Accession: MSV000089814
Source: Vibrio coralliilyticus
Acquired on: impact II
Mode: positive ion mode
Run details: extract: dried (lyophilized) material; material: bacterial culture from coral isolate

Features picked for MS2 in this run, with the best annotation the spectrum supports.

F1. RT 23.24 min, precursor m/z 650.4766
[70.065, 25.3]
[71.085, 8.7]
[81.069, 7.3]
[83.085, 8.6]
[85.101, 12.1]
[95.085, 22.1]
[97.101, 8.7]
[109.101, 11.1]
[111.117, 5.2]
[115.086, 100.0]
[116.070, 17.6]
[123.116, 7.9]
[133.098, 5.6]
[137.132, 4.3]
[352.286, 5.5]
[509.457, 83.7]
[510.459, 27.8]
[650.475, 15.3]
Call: Level 3: PE 29:0 | C34H68NO8P | [M+H]+.
Peak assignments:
- 70.065 = C4H8N+
- 71.085 = C5H11+
- 81.069 = C6H9+
- 83.085 = C6H11+
- 85.101 = C6H13+
- 95.085 = C7H11+
- 97.101 = C7H13+
- 109.101 = C8H13+
- 111.117 = C8H15+
- 116.070 = C5H10NO2+
- 123.116 = C9H15+
- 137.132 = C10H17+
- 509.457 = C32H61O4+
- 650.475 = precursor

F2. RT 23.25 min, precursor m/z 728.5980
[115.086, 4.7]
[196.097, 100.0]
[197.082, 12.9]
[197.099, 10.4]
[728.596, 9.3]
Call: No confident match or formula.

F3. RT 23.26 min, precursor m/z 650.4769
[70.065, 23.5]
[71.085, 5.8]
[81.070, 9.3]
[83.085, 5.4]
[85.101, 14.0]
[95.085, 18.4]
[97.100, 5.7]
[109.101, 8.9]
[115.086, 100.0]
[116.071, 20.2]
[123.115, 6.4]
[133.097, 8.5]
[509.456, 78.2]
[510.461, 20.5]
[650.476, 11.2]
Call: phosphatidylethanolamine; PE 29:0; C34H68NO8P; [M+H]+.
Peak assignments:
- 70.065 = C4H8N+
- 71.085 = C5H11+
- 81.070 = C6H9+
- 83.085 = C6H11+
- 85.101 = C6H13+
- 95.085 = C7H11+
- 97.100 = C7H13+
- 109.101 = C8H13+
- 116.071 = C5H10NO2+
- 509.456 = C32H61O4+
- 650.476 = precursor

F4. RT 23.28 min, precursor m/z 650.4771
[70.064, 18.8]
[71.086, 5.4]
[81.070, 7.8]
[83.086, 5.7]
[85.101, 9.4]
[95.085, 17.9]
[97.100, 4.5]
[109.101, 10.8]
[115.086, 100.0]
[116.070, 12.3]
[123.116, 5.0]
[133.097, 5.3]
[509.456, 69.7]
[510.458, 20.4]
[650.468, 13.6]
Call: [M+H]+ of PE 29:0, C34H68NO8P (rule-based lipid annotation).
Peak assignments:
- 70.064 = C4H8N+
- 71.086 = C5H11+
- 81.070 = C6H9+
- 83.086 = C6H11+
- 85.101 = C6H13+
- 95.085 = C7H11+
- 97.100 = C7H13+
- 109.101 = C8H13+
- 116.070 = C5H10NO2+
- 123.116 = C9H15+
- 509.456 = C32H61O4+
- 650.468 = precursor

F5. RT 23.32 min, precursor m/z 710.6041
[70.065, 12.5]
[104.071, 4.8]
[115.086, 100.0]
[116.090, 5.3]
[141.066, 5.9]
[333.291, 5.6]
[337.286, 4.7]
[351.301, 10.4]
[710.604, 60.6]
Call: Ion C41H80N3O6+, likely [M+H]+ of C41H79N3O6; structure open. Confidence 0.90.
Possible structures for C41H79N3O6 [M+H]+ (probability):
- 11% CCCCCCCCCCCCCCCC(=O)OC(CCCCCCCCCCCCC)CC(=O)NC(CCCN)C(=O)NCCCC(=O)O (in silico)
- 89% something else
Peak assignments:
- 70.065 = C4H8N+
- 104.071 = C4H10NO2+
- 115.086 = C5H11N2O+
- 141.066 = C6H9N2O2+
- 333.291 = C21H37N2O+
- 337.286 = C20H37N2O2+
- 351.301 = C21H39N2O2+
- 710.604 = precursor

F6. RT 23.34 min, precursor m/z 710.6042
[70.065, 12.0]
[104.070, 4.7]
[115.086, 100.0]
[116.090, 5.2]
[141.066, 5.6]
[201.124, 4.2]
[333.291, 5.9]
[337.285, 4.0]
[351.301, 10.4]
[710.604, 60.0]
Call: Ion C41H80N3O6+, likely [M+H]+ of C41H79N3O6; structure open. Confidence 0.91.
Possible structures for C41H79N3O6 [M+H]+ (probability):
- 11% CCCCCCCCCCCCCCCC(=O)OC(CCCCCCCCCCCCC)CC(=O)NC(CCCN)C(=O)NCCCC(=O)O (in silico)
- 89% something else
Peak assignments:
- 70.065 = C4H8N+
- 104.070 = C4H10NO2+
- 115.086 = C5H11N2O+
- 141.066 = C6H9N2O2+
- 201.124 = C9H17N2O3+
- 333.291 = C21H37N2O+
- 337.285 = C20H37N2O2+
- 351.301 = C21H39N2O2+
- 710.604 = precursor

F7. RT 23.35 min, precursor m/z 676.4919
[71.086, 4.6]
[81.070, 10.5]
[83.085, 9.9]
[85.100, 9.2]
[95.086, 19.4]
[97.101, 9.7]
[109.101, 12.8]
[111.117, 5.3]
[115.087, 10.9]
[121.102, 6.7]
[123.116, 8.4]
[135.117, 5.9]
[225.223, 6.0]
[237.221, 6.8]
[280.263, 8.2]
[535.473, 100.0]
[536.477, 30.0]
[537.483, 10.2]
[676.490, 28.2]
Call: Level 3: PE 31:1 | C36H70NO8P | [M+H]+.
Peak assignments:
- 71.086 = C5H11+
- 81.070 = C6H9+
- 83.085 = C6H11+
- 85.100 = C6H13+
- 95.086 = C7H11+
- 97.101 = C7H13+
- 109.101 = C8H13+
- 111.117 = C8H15+
- 121.102 = C9H13+
- 123.116 = C9H15+
- 135.117 = C10H15+
- 237.221 = C16H29O+
- 280.263 = C18H34NO+
- 535.473 = C34H63O4+
- 676.490 = precursor

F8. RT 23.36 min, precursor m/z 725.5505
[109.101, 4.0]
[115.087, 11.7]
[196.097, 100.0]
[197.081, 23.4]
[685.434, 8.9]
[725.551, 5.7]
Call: Unassigned.

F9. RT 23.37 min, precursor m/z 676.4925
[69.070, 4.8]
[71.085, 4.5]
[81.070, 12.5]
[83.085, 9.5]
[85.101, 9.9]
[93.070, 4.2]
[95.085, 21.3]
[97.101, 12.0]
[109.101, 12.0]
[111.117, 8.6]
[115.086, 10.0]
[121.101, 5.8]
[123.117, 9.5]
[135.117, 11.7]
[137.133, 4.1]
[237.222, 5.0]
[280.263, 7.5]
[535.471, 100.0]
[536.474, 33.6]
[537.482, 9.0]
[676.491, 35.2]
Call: PE 31:1, C36H70NO8P, [M+H]+; phosphatidylethanolamine by its class-specific fragments.
Peak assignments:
- 69.070 = C5H9+
- 71.085 = C5H11+
- 81.070 = C6H9+
- 83.085 = C6H11+
- 85.101 = C6H13+
- 93.070 = C7H9+
- 95.085 = C7H11+
- 97.101 = C7H13+
- 109.101 = C8H13+
- 111.117 = C8H15+
- 121.101 = C9H13+
- 123.117 = C9H15+
- 135.117 = C10H15+
- 137.133 = C10H17+
- 237.222 = C16H29O+
- 280.263 = C18H34NO+
- 535.471 = C34H63O4+
- 676.491 = precursor

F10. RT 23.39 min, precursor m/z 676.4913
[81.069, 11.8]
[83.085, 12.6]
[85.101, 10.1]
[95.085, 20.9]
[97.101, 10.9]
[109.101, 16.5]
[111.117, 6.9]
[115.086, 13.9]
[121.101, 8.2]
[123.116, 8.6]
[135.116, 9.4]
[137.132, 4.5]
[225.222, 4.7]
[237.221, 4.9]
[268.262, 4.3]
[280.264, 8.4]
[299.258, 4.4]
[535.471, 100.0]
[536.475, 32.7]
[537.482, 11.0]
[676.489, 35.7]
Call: Fragments are those of a phosphatidylethanolamine. Mass fits PE 31:1, C36H70NO8P, as [M+H]+.
Peak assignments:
- 81.069 = C6H9+
- 83.085 = C6H11+
- 85.101 = C6H13+
- 95.085 = C7H11+
- 97.101 = C7H13+
- 109.101 = C8H13+
- 111.117 = C8H15+
- 121.101 = C9H13+
- 123.116 = C9H15+
- 135.116 = C10H15+
- 137.132 = C10H17+
- 225.222 = C15H29O+
- 237.221 = C16H29O+
- 268.262 = C17H34NO+
- 280.264 = C18H34NO+
- 299.258 = C18H35O3+
- 535.471 = C34H63O4+
- 676.489 = precursor

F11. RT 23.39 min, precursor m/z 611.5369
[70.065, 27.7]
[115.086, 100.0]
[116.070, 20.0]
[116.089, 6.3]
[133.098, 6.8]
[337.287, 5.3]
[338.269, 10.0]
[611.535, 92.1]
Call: Ion C36H71N2O5+, likely [M+H]+ of C36H70N2O5; structure open. Likely class: Carboxylic acids and derivatives. Confidence 0.99.
Possible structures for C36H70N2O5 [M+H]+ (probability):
- 9% CCCCCCCCCCCCCCCC(=O)OC(CCCCCCC)CCCCCCC(=O)NC(CCCN)C(=O)O
- 6% CCCCCCCCCCCCCCCC(=O)OC(CCCCCCCCCCCC)CC(=O)NC(CCCN)C(=O)O (in silico)
- 85% something else
Peak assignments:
- 70.065 = C4H8N+
- 115.086 = C5H11N2O+
- 116.070 = C5H10NO2+
- 133.098 = C5H13N2O2+
- 338.269 = C20H36NO3+
- 611.535 = precursor

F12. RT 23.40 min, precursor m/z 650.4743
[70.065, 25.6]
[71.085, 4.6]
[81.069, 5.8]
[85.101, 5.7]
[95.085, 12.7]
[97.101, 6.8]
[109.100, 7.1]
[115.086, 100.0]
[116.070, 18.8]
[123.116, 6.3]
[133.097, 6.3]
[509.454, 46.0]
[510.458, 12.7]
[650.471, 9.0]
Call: Level 3: PE 29:0 | C34H68NO8P | [M+H]+.
Peak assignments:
- 70.065 = C4H8N+
- 71.085 = C5H11+
- 81.069 = C6H9+
- 85.101 = C6H13+
- 95.085 = C7H11+
- 97.101 = C7H13+
- 116.070 = C5H10NO2+
- 123.116 = C9H15+
- 509.454 = C32H61O4+
- 650.471 = precursor

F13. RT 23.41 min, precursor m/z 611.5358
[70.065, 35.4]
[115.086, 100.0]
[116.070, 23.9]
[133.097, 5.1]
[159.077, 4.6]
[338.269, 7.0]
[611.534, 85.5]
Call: Ion C36H71N2O5+, likely [M+H]+ of C36H70N2O5; structure open. Likely class: Carboxylic acids and derivatives. Confidence 0.99.
Possible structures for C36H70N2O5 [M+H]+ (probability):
- 9% CCCCCCCCCCCCCCCC(=O)OC(CCCCCCC)CCCCCCC(=O)NC(CCCN)C(=O)O
- 6% CCCCCCCCCCCCCCCC(=O)OC(CCCCCCCCCCCC)CC(=O)NC(CCCN)C(=O)O (in silico)
- 85% something else
Peak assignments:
- 70.065 = C4H8N+
- 115.086 = C5H11N2O+
- 116.070 = C5H10NO2+
- 133.097 = C5H13N2O2+
- 159.077 = C6H11N2O3+
- 338.269 = C20H36NO3+
- 611.534 = precursor

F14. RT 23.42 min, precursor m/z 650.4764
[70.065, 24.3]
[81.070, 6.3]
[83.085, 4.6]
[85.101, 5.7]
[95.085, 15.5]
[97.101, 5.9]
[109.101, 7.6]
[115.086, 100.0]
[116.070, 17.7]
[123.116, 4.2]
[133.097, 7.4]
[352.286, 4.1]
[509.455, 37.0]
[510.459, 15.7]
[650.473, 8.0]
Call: Lipid: PE 29:0 (C34H68NO8P, [M+H]+).
Peak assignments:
- 70.065 = C4H8N+
- 81.070 = C6H9+
- 83.085 = C6H11+
- 85.101 = C6H13+
- 95.085 = C7H11+
- 97.101 = C7H13+
- 109.101 = C8H13+
- 116.070 = C5H10NO2+
- 123.116 = C9H15+
- 352.286 = C21H38NO3+
- 509.455 = C32H61O4+
- 650.473 = precursor

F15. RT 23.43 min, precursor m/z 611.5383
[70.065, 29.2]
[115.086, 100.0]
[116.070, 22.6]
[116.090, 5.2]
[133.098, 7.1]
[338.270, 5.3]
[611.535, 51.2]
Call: Ion C36H71N2O5+, likely [M+H]+ of C36H70N2O5; structure open. Likely class: Carboxylic acids and derivatives. Confidence 1.00.
Possible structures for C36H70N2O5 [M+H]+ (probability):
- 9% CCCCCCCCCCCCCCCC(=O)OC(CCCCCCC)CCCCCCC(=O)NC(CCCN)C(=O)O
- 6% CCCCCCCCCCCCCCCC(=O)OC(CCCCCCCCCCCC)CC(=O)NC(CCCN)C(=O)O (in silico)
- 85% something else
Peak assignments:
- 70.065 = C4H8N+
- 115.086 = C5H11N2O+
- 116.070 = C5H10NO2+
- 133.098 = C5H13N2O2+
- 338.270 = C20H36NO3+
- 611.535 = precursor

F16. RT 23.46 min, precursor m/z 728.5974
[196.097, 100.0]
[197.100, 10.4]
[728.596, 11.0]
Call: Not annotated.

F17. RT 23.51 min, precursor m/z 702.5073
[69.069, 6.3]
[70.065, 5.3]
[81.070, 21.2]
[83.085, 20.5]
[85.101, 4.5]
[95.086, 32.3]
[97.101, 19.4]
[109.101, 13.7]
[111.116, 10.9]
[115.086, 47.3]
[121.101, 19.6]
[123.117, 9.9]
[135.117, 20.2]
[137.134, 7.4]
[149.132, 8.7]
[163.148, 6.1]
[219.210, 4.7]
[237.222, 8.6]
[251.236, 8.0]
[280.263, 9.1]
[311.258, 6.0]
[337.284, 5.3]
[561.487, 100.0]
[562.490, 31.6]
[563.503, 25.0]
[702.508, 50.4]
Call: Lipid: PE 33:2 (C38H72NO8P, [M+H]+). Only the total of carbons and double bonds is known.
Peak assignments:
- 69.069 = C5H9+
- 70.065 = C4H8N+
- 81.070 = C6H9+
- 83.085 = C6H11+
- 85.101 = C6H13+
- 95.086 = C7H11+
- 97.101 = C7H13+
- 109.101 = C8H13+
- 111.116 = C8H15+
- 121.101 = C9H13+
- 123.117 = C9H15+
- 135.117 = C10H15+
- 149.132 = C11H17+
- 163.148 = C12H19+
- 219.210 = C16H27+
- 237.222 = C16H29O+
- 251.236 = C17H31O+
- 280.263 = C18H34NO+
- 311.258 = C19H35O3+
- 561.487 = C36H65O4+
- 563.503 = C36H67O4+
- 702.508 = precursor

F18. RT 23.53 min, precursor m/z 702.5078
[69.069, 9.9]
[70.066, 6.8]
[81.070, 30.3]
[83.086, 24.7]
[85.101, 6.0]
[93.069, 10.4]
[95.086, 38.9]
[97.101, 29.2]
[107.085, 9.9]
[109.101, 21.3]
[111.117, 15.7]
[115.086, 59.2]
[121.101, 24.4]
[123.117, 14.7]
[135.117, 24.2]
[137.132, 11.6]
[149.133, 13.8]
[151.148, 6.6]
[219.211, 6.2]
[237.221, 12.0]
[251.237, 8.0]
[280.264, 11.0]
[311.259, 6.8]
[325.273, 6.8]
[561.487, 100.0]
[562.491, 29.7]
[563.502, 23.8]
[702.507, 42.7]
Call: PE 33:2, C38H72NO8P, [M+H]+; phosphatidylethanolamine by its class-specific fragments. Sum composition; the individual chains are not resolved.
Peak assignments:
- 69.069 = C5H9+
- 70.066 = C4H8N+
- 81.070 = C6H9+
- 83.086 = C6H11+
- 85.101 = C6H13+
- 93.069 = C7H9+
- 95.086 = C7H11+
- 97.101 = C7H13+
- 107.085 = C8H11+
- 109.101 = C8H13+
- 111.117 = C8H15+
- 121.101 = C9H13+
- 123.117 = C9H15+
- 135.117 = C10H15+
- 137.132 = C10H17+
- 149.133 = C11H17+
- 151.148 = C11H19+
- 219.211 = C16H27+
- 237.221 = C16H29O+
- 251.237 = C17H31O+
- 280.264 = C18H34NO+
- 311.259 = C19H35O3+
- 325.273 = C20H37O3+
- 561.487 = C36H65O4+
- 563.502 = C36H67O4+
- 702.507 = precursor

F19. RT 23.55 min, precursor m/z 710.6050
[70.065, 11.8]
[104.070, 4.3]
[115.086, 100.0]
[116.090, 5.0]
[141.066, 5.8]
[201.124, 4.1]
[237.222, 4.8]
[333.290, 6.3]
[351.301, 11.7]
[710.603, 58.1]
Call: Ion C41H80N3O6+, likely [M+H]+ of C41H79N3O6; structure open. Confidence 0.91.
Possible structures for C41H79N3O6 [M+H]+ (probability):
- 11% CCCCCCCCCCCCCCCC(=O)OC(CCCCCCCCCCCCC)CC(=O)NC(CCCN)C(=O)NCCCC(=O)O (in silico)
- 89% something else
Peak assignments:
- 70.065 = C4H8N+
- 104.070 = C4H10NO2+
- 115.086 = C5H11N2O+
- 141.066 = C6H9N2O2+
- 201.124 = C9H17N2O3+
- 237.222 = C16H29O+
- 333.290 = C21H37N2O+
- 351.301 = C21H39N2O2+
- 710.603 = precursor

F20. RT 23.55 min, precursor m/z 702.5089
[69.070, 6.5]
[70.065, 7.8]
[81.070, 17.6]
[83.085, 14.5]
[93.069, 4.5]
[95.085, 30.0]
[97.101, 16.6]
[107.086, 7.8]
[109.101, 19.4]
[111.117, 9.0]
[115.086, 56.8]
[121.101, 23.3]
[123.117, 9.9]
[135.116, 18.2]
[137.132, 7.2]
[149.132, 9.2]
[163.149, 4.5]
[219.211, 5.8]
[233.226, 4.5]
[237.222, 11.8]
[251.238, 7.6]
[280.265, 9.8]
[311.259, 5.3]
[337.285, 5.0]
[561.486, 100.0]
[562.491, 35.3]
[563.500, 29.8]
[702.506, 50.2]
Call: Lipid: PE 33:2 (C38H72NO8P, [M+H]+).
Peak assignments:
- 69.070 = C5H9+
- 70.065 = C4H8N+
- 81.070 = C6H9+
- 83.085 = C6H11+
- 93.069 = C7H9+
- 95.085 = C7H11+
- 97.101 = C7H13+
- 107.086 = C8H11+
- 109.101 = C8H13+
- 111.117 = C8H15+
- 121.101 = C9H13+
- 123.117 = C9H15+
- 135.116 = C10H15+
- 137.132 = C10H17+
- 149.132 = C11H17+
- 163.149 = C12H19+
- 219.211 = C16H27+
- 233.226 = C17H29+
- 237.222 = C16H29O+
- 251.238 = C17H31O+
- 337.285 = C18H42O3P+
- 561.486 = C36H65O4+
- 702.506 = precursor

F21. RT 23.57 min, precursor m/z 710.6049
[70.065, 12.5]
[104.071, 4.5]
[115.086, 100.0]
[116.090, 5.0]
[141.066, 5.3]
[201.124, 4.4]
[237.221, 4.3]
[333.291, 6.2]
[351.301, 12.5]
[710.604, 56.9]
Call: Ion C41H80N3O6+, likely [M+H]+ of C41H79N3O6; structure open. Confidence 0.91.
Possible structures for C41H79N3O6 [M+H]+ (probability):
- 11% CCCCCCCCCCCCCCCC(=O)OC(CCCCCCCCCCCCC)CC(=O)NC(CCCN)C(=O)NCCCC(=O)O (in silico)
- 89% something else
Peak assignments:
- 70.065 = C4H8N+
- 104.071 = C4H10NO2+
- 115.086 = C5H11N2O+
- 141.066 = C6H9N2O2+
- 201.124 = C9H17N2O3+
- 237.221 = C16H29O+
- 333.291 = C21H37N2O+
- 351.301 = C21H39N2O2+
- 710.604 = precursor

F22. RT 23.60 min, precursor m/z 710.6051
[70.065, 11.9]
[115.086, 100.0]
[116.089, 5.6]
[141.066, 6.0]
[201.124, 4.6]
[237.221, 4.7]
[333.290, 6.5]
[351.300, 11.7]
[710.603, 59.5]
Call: Ion C41H80N3O6+, likely [M+H]+ of C41H79N3O6; structure open. Confidence 0.91.
Possible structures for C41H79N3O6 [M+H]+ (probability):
- 11% CCCCCCCCCCCCCCCC(=O)OC(CCCCCCCCCCCCC)CC(=O)NC(CCCN)C(=O)NCCCC(=O)O (in silico)
- 89% something else
Peak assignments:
- 70.065 = C4H8N+
- 115.086 = C5H11N2O+
- 141.066 = C6H9N2O2+
- 201.124 = C9H17N2O3+
- 237.221 = C16H29O+
- 333.290 = C21H37N2O+
- 351.300 = C21H39N2O2+
- 710.603 = precursor
